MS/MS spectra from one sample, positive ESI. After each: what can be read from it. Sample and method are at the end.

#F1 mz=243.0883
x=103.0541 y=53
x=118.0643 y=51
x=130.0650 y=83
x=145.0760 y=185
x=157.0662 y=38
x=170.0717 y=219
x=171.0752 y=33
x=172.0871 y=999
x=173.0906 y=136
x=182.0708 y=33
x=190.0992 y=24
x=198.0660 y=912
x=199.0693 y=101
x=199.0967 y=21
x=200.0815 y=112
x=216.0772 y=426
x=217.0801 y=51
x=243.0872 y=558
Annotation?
[M+H]+, C12H10N4O2, Cc1cc2nc3[nH]c(=O)[nH]c(=O)c3nc2cc1C, lumichrome [level 2]. Compound class: Organoheterocyclic compounds > Pteridines and derivatives. RT 4.1 min.
Peak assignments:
103.0541 = C8H7+
118.0643 = C8H8N+
130.0650 = C9H8N+
145.0760 = C9H9N2+
170.0717 = C10H8N3+
172.0871 = C10H10N3+
182.0708 = C11H8N3+
198.0660 = C11H8N3O+
200.0815 = C11H10N3O+
216.0772 = C11H10N3O2+
243.0872 = C12H11N4O2+ precursor

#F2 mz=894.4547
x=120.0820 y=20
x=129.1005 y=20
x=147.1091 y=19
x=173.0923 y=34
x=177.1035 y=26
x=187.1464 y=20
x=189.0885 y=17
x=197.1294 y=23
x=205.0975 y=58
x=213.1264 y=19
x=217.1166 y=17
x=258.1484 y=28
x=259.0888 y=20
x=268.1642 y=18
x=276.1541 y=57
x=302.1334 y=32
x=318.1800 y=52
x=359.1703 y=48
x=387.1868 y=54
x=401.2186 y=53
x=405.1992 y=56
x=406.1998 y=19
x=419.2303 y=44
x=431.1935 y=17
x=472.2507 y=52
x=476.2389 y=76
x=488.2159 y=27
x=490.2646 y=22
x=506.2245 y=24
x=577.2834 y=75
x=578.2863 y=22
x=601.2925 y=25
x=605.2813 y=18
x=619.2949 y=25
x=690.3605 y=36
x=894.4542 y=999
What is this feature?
Unassigned. RT 3.5 min.

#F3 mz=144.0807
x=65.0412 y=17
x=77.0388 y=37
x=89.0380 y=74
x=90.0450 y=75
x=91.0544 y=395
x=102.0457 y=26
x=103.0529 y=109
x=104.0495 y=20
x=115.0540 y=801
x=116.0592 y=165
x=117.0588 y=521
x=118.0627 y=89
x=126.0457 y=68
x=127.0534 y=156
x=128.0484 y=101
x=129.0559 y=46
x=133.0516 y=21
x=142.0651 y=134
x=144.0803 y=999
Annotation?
The ion is C10H10N+. Class: Indoles and derivatives. RT 3.0 min.
Peak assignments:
77.0388 = C6H5+
89.0380 = C7H5+
91.0544 = C7H7+
115.0540 = C9H7+
127.0534 = C10H7+
144.0803 = C10H10N+ precursor

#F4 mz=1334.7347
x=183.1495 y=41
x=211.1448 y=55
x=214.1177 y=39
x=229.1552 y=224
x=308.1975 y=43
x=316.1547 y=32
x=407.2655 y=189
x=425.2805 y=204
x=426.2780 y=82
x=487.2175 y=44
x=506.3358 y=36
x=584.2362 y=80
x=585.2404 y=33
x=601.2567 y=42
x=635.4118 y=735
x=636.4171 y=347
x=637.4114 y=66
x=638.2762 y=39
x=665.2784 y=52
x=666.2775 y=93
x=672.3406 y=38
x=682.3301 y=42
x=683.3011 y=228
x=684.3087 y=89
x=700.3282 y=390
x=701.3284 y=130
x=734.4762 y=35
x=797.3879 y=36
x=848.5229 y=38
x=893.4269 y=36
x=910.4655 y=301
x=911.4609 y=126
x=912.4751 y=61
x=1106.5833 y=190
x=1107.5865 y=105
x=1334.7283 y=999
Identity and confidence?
Unknown. RT 4.6 min.

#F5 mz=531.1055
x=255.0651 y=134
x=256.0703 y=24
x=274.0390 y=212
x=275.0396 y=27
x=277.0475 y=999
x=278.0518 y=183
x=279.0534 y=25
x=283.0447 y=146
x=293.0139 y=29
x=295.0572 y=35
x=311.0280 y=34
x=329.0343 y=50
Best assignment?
The ion is C30H20NaO8+. RT 4.5 min.
Peak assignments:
255.0651 = C15H11O4+
277.0475 = C15H10NaO4+
283.0447 = C12H11O8+

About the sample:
Species: Acinonyx jubatus
Mass spectrometer: maXis
Method: C18 positive ESI maXis
Health: healthy
Material: feces
Dataset: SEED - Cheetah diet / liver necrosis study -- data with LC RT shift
